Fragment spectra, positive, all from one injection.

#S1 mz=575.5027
{"peaks": {"575.503": [97.0, "precursor"], "149.132": [19.4, "C11H17+"], "137.132": [20.9, "C10H17+"], "135.117": [40.2, "C10H15+"], "123.117": [42.0, "C9H15+"], "121.101": [51.2, "C9H13+"], "109.101": [65.7, "C8H13+"], "107.086": [20.7, "C8H11+"], "97.101": [33.4, "C7H13+"], "95.086": [100.0, "C7H11+"]}}
Result: C37H67O4+; most likely C37H68O5 as [M+H-H2O]+. No structure assigned. (p = 0.94). Observed at 41.6 min.

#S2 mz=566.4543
{"peaks": {"566.453": [44.4, "precursor"], "184.073": [17.2, "C5H15NO4P+"], "125.000": 3.6, "104.107": [100.0, "C5H14NO+"]}}
Result: Composition C30H65NO6P+; not identified further. (p = 1.00). Observed at 39.3 min.

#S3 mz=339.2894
{"peaks": {"339.289": [100.0, "precursor"], "265.252": [5.8, "C18H33O+ (C3H6O2 lost)"], "247.242": [5.3, "C18H31+ (C3H8O3 lost)"], "149.132": [7.6, "C11H17+ (C10H22O3 lost)"], "135.117": [12.7, "C10H15+"], "123.117": [5.7, "C9H15+"], "121.101": [12.8, "C9H13+"], "109.101": [11.9, "C8H13+"], "97.101": [12.2, "C7H13+"], "95.085": [15.8, "C7H11+"]}}
Result: Composition C21H39O3+; not identified further. (p = 1.00). Observed at 38.8 min.

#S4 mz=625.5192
{"peaks": {"625.518": [100.0, "precursor"], "341.304": [17.4, "C21H41O3+"], "339.289": [17.3, "C21H39O3+"], "133.101": [12.6, "C10H13+"], "131.086": [11.8, "C10H11+"], "119.086": [17.5, "C9H11+"], "109.101": [18.6, "C8H13+"], "105.070": [13.8, "C8H9+"], "95.086": [27.2, "C7H11+"], "91.054": [17.0, "C7H7+"]}}
Result: Tentative composition C41H69O4+. Observed at 42.9 min.

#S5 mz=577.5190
{"peaks": {"577.518": [100.0, "precursor"], "265.252": [19.6, "C18H33O+"], "239.236": [11.4, "C16H31O+"], "135.117": [19.0, "C10H15+"], "123.117": [16.0, "C9H15+"], "121.101": [18.4, "C9H13+"], "111.117": [10.1, "C8H15+"], "109.101": [34.1, "C8H13+"], "97.101": [19.2, "C7H13+"], "95.086": [46.6, "C7H11+"]}}
Result: Composition C37H69O4+; not identified further. (p = 1.00). Observed at 45.2 min.

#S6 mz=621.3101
{"peaks": {"621.308": [100.0, "precursor"], "509.185": [24.5, "C25H35O7P2+ (C8H16 lost)"], "453.122": [10.6, "C21H27O7P2+ (C12H24 lost)"], "433.154": [27.0, "C19H31O7P2+ (C14H20 lost)"], "335.177": [14.3, "C19H28O3P+"], "279.114": [17.0, "C15H20O3P+"], "271.205": [22.3, "C19H27O+"], "223.051": [9.6, "C11H12O3P+"], "215.143": [10.0, "C15H19O+"], "159.080": [4.0, "C11H11O+"]}}
Result: C33H51O7P2+; most likely C33H50O7P2 as [M+H]+. No structure assigned. (p = 0.96). Observed at 41.7 min.
Possible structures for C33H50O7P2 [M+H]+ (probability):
  CC(C)(C)c1ccc(OP2OCC3(CO2)COP(=O)(Oc2ccc(C(C)(C)C)cc2C(C)(C)C)OC3)c(C(C)(C)C)c1: 30%
  CC(C)(C)c1ccc(OP2(=O)OCC3(CO2)COP(=O)(c2ccc(C(C)(C)C)cc2C(C)(C)C)OC3)c(C(C)(C)C)c1 (in silico): 4%
  other: 66%

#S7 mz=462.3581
{"peaks": {"462.358": [12.0, "precursor"], "304.191": [4.2, "C18H26NO3+ (C10H22O lost)"], "174.184": [4.5, "C10H24NO+"], "167.034": 1.6, "160.039": [19.8, "C9H6NO2+"], "156.174": [100.0, "C10H22N+"], "150.027": 3.7, "149.023": [50.3, "C8H5O3+"], "148.039": 3.7, "97.101": [8.3, "C7H13+"]}}
Result: C28H48NO4+; most likely C28H47NO4 as [M+H]+. No structure assigned. (p = 0.96). Observed at 43.1 min.

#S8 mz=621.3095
{"peaks": {"621.310": [85.8, "precursor"], "509.186": [24.0, "C25H35O7P2+ (C8H16 lost)"], "453.122": [26.4, "C21H27O7P2+ (C12H24 lost)"], "433.154": [100.0, "C19H31O7P2+ (C14H20 lost)"], "279.114": [42.6, "C15H20O3P+"], "271.205": [57.8, "C19H27O+"], "244.997": [28.5, "C5H11O7P2+"], "223.051": [63.8, "C11H12O3P+"], "215.143": [31.6, "C15H19O+"], "147.117": [32.4, "C11H15+"]}}
Result: C33H51O7P2+; most likely C33H50O7P2 as [M+H]+. No structure assigned. (p = 0.94). Observed at 42.7 min.
Possible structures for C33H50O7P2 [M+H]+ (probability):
  CC(C)(C)c1ccc(OP2OCC3(CO2)COP(=O)(Oc2ccc(C(C)(C)C)cc2C(C)(C)C)OC3)c(C(C)(C)C)c1: 30%
  CC(C)(C)c1ccc(OP2(=O)OCC3(CO2)COP(=O)(c2ccc(C(C)(C)C)cc2C(C)(C)C)OC3)c(C(C)(C)C)c1 (in silico): 4%
  other: 66%

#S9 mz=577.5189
{"peaks": {"577.519": [100.0, "precursor"], "265.252": [19.6, "C18H33O+"], "239.236": [12.1, "C16H31O+"], "135.117": [14.5, "C10H15+"], "123.117": [18.9, "C9H15+"], "121.101": [15.8, "C9H13+"], "111.117": [9.3, "C8H15+"], "109.101": [35.0, "C8H13+"], "97.101": [22.1, "C7H13+"], "95.086": [50.1, "C7H11+"]}}
Result: Composition C37H69O4+; not identified further. Class: Glycerolipids. (p = 1.00). Observed at 44.2 min.

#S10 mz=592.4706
{"peaks": {"592.469": [39.4, "precursor"], "184.073": [16.9, "C5H15NO4P+"], "125.000": 3.5, "104.107": [100.0, "C5H14NO+"]}}
Result: Lipid LPC O-24:1 (C32H66NO6P, [M+H]+); chains and positions are not fixed. (p = 0.94). Observed at 39.8 min.

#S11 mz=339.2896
{"peaks": {"339.289": [100.0, "precursor"], "265.252": [6.2, "C18H33O+ (C3H6O2 lost)"], "247.241": [4.6, "C18H31+ (C3H8O3 lost)"], "149.132": [6.6, "C11H17+ (C10H22O3 lost)"], "135.117": [10.5, "C10H15+"], "121.101": [10.7, "C9H13+"], "111.117": [5.0, "C8H15+"], "109.101": [9.6, "C8H13+"], "97.101": [10.7, "C7H13+"], "95.086": [13.7, "C7H11+"]}}
Result: Composition C21H39O3+; not identified further. (p = 1.00). Observed at 43.1 min.

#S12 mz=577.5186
{"peaks": {"577.519": [100.0, "precursor"], "265.252": [19.6, "C18H33O+"], "239.237": [11.6, "C16H31O+"], "137.132": [8.7, "C10H17+"], "135.117": [13.1, "C10H15+"], "123.117": [16.7, "C9H15+"], "121.101": [14.8, "C9H13+"], "109.101": [33.7, "C8H13+"], "97.101": [22.0, "C7H13+"], "95.086": [53.4, "C7H11+"]}}
Result: Composition C37H69O4+; not identified further. Class: Glycerolipids. (p = 1.00). Observed at 46.2 min.

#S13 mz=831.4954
{"peaks": {"589.479": 1.2, "571.468": 3.4, "549.487": 24.3, "283.018": [100.0, "C6H13NaO9P+"], "265.008": 3.8, "237.221": 1.7, "203.052": 1.6, "185.076": 1.5, "184.073": [14.7, "C9H12O4+•"], "95.085": 1.3}}
Result: C41H77NaO13P+; most likely C41H77O13P as [M+Na]+. No structure assigned. (p = 0.99). Observed at 37.6 min.

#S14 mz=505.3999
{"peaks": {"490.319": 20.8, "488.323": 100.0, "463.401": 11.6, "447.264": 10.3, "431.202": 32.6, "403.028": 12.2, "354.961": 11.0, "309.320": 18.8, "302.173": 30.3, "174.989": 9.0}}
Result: Unassigned. Observed at 40.6 min.

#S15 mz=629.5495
{"peaks": {"629.550": [100.0, "precursor"], "265.252": [16.4, "C18H33O+"], "135.117": [34.1, "C10H15+"], "123.117": [23.9, "C9H15+"], "121.101": [34.1, "C9H13+"], "109.101": [50.1, "C8H13+"], "107.086": [16.5, "C8H11+"], "97.101": [28.0, "C7H13+"], "95.086": [76.6, "C7H11+"], "93.070": [15.5, "C7H9+"]}}
Result: Tentative composition C41H73O4+. Observed at 47.4 min.

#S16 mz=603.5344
{"peaks": {"603.534": [100.0, "precursor"], "265.252": [40.6, "C18H33O+"], "247.242": [15.4, "C18H31+"], "149.132": [20.4, "C11H17+"], "135.117": [27.6, "C10H15+"], "123.117": [16.5, "C9H15+"], "121.101": [29.3, "C9H13+"], "109.101": [39.6, "C8H13+"], "97.101": [29.4, "C7H13+"], "95.086": [57.2, "C7H11+"]}}
Result: C39H71O4+; most likely C39H72O5 as [M+H-H2O]+. No structure assigned. (p = 0.96). Observed at 45.1 min.

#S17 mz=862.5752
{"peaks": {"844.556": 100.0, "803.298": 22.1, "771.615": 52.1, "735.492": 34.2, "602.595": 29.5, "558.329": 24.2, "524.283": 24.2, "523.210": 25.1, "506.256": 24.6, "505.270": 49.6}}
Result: No confident match or formula. Observed at 43.5 min.

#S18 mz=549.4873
{"peaks": {"549.487": [100.0, "precursor"], "377.397": 20.3, "211.205": [15.6, "C14H27O+"], "135.117": [17.3, "C10H15+"], "123.117": [21.7, "C9H15+"], "121.101": [24.6, "C9H13+"], "111.117": [13.3, "C8H15+"], "109.101": [39.4, "C8H13+"], "97.101": [23.1, "C7H13+"], "95.086": [54.9, "C7H11+"]}}
Result: C35H65O4+; most likely C35H66O5 as [M+H-H2O]+. No structure assigned. (p = 0.90). Observed at 39.4 min.

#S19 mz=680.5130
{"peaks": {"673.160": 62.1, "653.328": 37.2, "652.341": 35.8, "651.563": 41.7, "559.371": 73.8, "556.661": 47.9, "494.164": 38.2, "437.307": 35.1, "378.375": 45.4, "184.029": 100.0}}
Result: No confident match or formula. Observed at 43.7 min.

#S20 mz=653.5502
{"peaks": {"653.549": [100.0, "precursor"], "133.101": [25.4, "C10H13+"], "131.085": [36.5, "C10H11+"], "119.085": [36.4, "C9H11+"], "117.070": [26.5, "C9H9+"], "109.101": [39.8, "C8H13+"], "105.070": [30.9, "C8H9+"], "95.086": [63.7, "C7H11+"], "93.070": [27.2, "C7H9+"], "91.054": [41.1, "C7H7+"]}}
Result: Composition C43H73O4+; not identified further. Class: Glycerolipids. (p = 0.98). Observed at 46.9 min.

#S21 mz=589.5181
{"peaks": {"589.518": [100.0, "precursor"], "265.252": [24.1, "C18H33O+"], "149.132": [29.3, "C11H17+"], "135.117": [56.4, "C10H15+"], "123.117": [26.7, "C9H15+"], "121.101": [57.1, "C9H13+"], "111.117": [24.1, "C8H15+"], "109.101": [54.1, "C8H13+"], "97.101": [43.4, "C7H13+"], "95.086": [82.7, "C7H11+"]}}
Result: C38H69O4+; most likely C38H70O5 as [M+H-H2O]+. No structure assigned. Class: Glycerolipids. (p = 0.94). Observed at 42.3 min.

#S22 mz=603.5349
{"peaks": {"603.534": [100.0, "precursor"], "265.252": [26.6, "C18H33O+"], "149.132": [14.5, "C11H17+"], "135.117": [29.2, "C10H15+"], "123.117": [23.7, "C9H15+"], "121.101": [32.0, "C9H13+"], "111.117": [15.3, "C8H15+"], "109.101": [42.2, "C8H13+"], "97.101": [26.4, "C7H13+"], "95.086": [60.4, "C7H11+"]}}
Result: C39H71O4+; most likely C39H72O5 as [M+H-H2O]+. No structure assigned. (p = 0.95). Observed at 48.2 min.

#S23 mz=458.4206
{"peaks": {"458.420": [53.6, "precursor"], "440.409": 3.9, "325.310": [48.6, "C21H41O2+ (C6H15NO2 lost)"], "192.159": 1.5, "174.149": [100.0, "C9H20NO2+"], "156.138": [16.2, "C9H18NO+"], "116.107": 2.9, "98.096": 3.9}}
Result: C27H56NO4+; most likely C27H55NO4 as [M+H]+. No structure assigned. (p = 0.94). Observed at 40.3 min.
Possible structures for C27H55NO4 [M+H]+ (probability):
  CCCCCCCCCCCCCCCCCC(=O)OC(C)CN(CC(C)O)CC(C)O (in silico): 10%
  other: 90%

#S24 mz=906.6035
{"peaks": {"408.217": [6.5, "C25H30NO4+"], "305.002": 8.5, "302.354": 6.6, "286.990": 100.0, "184.073": [61.4, "C5H15NO4P+"], "142.945": 7.1, "106.908": 6.7}}
Result: Lipid: PC 46:12 (C54H84NO8P, [M+H]+). Observed at 47.4 min.

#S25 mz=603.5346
{"peaks": {"603.534": [100.0, "precursor"], "265.252": [14.0, "C18H33O+"], "149.132": [11.3, "C11H17+"], "135.117": [21.0, "C10H15+"], "123.117": [22.6, "C9H15+"], "121.101": [21.2, "C9H13+"], "111.117": [11.3, "C8H15+"], "109.101": [40.5, "C8H13+"], "97.101": [21.5, "C7H13+"], "95.086": [55.8, "C7H11+"]}}
Result: C39H71O4+; most likely C39H72O5 as [M+H-H2O]+. No structure assigned. (p = 0.91). Observed at 47.2 min.

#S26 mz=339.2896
{"peaks": {"339.289": [100.0, "precursor"], "265.252": [5.5, "C18H33O+ (C3H6O2 lost)"], "247.242": [4.4, "C18H31+ (C3H8O3 lost)"], "149.132": [6.2, "C11H17+ (C10H22O3 lost)"], "135.117": [10.9, "C10H15+"], "121.101": [12.5, "C9H13+"], "109.101": [10.4, "C8H13+"], "107.086": [4.4, "C8H11+"], "97.101": [9.6, "C7H13+"], "95.086": [12.7, "C7H11+"]}}
Result: MG 18:1, C21H40O4, [M+H-H2O]+ (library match). Observed at 44.1 min.

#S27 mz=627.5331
{"peaks": {"627.533": [100.0, "precursor"], "265.252": [20.9, "C18H33O+"], "163.148": [23.4, "C12H19+"], "135.117": [32.4, "C10H15+"], "121.101": [44.8, "C9H13+"], "109.101": [41.2, "C8H13+"], "107.086": [34.6, "C8H11+"], "97.101": [21.8, "C7H13+"], "95.086": [61.2, "C7H11+"], "93.070": [36.7, "C7H9+"]}}
Result: C41H71O4+; most likely C41H72O5 as [M+H-H2O]+. No structure assigned. (p = 0.99). Observed at 42.5 min.

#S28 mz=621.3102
{"peaks": {"621.309": [100.0, "precursor"], "509.185": [22.0, "C25H35O7P2+ (C8H16 lost)"], "453.122": [12.2, "C21H27O7P2+ (C12H24 lost)"], "433.154": [29.9, "C19H31O7P2+ (C14H20 lost)"], "377.091": [4.5, "C15H23O7P2+"], "335.177": [12.8, "C19H28O3P+"], "279.114": [16.3, "C15H20O3P+"], "271.205": [19.1, "C19H27O+"], "223.051": [11.9, "C11H12O3P+"], "215.143": [9.8, "C15H19O+"]}}
Result: C33H51O7P2+; most likely C33H50O7P2 as [M+H]+. No structure assigned. (p = 0.96). Observed at 38.4 min.
Possible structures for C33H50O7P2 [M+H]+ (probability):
  CC(C)(C)c1ccc(OP2OCC3(CO2)COP(=O)(Oc2ccc(C(C)(C)C)cc2C(C)(C)C)OC3)c(C(C)(C)C)c1: 30%
  CC(C)(C)c1ccc(OP2(=O)OCC3(CO2)COP(=O)(c2ccc(C(C)(C)C)cc2C(C)(C)C)OC3)c(C(C)(C)C)c1 (in silico): 4%
  other: 66%

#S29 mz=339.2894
{"peaks": {"339.290": [92.7, "precursor"], "149.132": [28.2, "C11H17+ (C10H22O3 lost)"], "135.117": [48.5, "C10H15+"], "123.117": [27.1, "C9H15+"], "121.101": [77.7, "C9H13+"], "109.101": [67.2, "C8H13+"], "107.086": [28.3, "C8H11+"], "97.101": [69.1, "C7H13+"], "95.086": [100.0, "C7H11+"], "93.070": [27.2, "C7H9+"]}}
Result: Composition C21H39O3+; not identified further. (p = 1.00). Observed at 37.7 min.

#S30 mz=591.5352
{"peaks": {"591.534": [100.0, "precursor"], "265.252": [16.2, "C18H33O+"], "149.132": [10.0, "C11H17+"], "135.117": [20.3, "C10H15+"], "123.117": [17.9, "C9H15+"], "121.101": [20.3, "C9H13+"], "111.117": [11.7, "C8H15+"], "109.101": [34.5, "C8H13+"], "97.101": [25.4, "C7H13+"], "95.086": [48.0, "C7H11+"]}}
Result: C38H71O4+; most likely C38H72O5 as [M+H-H2O]+. No structure assigned. Class: Glycerolipids. (p = 0.95). Observed at 47.9 min.

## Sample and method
Organism or sample type: Homo sapiens
Mass spectrometer: LTQ Orbitrap Velos
Study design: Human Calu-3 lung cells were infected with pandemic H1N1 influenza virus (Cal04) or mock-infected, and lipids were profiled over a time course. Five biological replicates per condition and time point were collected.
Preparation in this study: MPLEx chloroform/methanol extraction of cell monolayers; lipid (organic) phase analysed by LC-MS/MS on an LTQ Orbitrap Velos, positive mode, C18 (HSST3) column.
Sample metadata: treatment: mock infection; time: 12 h; material: cultured lung cells, lipid extract; strain: Calu-3; extract: MPLEx chloroform/methanol, organic phase (lipids); method: lipidomics LC-MS/MS, positive mode, C18 column, LTQ Orbitrap Velos
Title: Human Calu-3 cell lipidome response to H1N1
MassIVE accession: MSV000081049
